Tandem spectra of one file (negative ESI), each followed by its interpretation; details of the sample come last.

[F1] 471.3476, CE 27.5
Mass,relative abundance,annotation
58.0046,1,
60.9917,1,
71.0490,1,
83.0491,1,
97.0648,1,
391.3021,1,C28H39O- loss of C2H8O3
405.3159,1,C29H41O- loss of CH6O3
407.3321,12,C29H43O- loss of CH2O2 + H2O
408.3352,2,
409.3105,1,C28H41O2- loss of C2H6O2
411.3275,3,C28H43O2- loss of C2H4O2
423.2912,1,C28H39O3- loss of C2H8O
425.3465,2,
427.3627,1,
439.3213,3,C29H43O3- loss of CH4O
440.3235,1,
441.3400,1,
451.3202,2,
453.3381,5,C30H45O3- loss of H2O
454.3438,1,
469.3312,7,
471.3485,100,precursor
The ion is C30H47O4-. Likely class: Prenol lipids. Estimated probability 1.00.

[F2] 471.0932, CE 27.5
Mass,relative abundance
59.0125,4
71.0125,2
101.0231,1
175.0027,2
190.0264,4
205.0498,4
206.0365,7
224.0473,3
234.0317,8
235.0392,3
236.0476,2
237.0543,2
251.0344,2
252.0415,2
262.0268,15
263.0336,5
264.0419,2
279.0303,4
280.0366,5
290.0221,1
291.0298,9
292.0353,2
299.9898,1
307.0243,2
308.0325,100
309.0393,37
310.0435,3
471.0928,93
Ion C23H19O11-, likely [M-H]- of C23H20O11; structure open. Estimated probability 0.99.

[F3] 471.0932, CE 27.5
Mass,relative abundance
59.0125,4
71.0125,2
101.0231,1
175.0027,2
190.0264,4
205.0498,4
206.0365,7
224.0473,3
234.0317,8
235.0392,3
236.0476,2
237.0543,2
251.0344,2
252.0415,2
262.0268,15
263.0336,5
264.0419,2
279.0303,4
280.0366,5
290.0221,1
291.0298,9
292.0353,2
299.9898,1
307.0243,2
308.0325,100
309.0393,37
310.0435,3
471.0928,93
Ion C23H19O11-, likely [M-H]- of C23H20O11; structure open. Estimated probability 0.99.

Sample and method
Species named by the depositors: Carya illinoinensis
Mass spectrometer: Q Exactive
Project: Reference metabolome of Carya illinoinensis, several tissues, redundant spectra removed
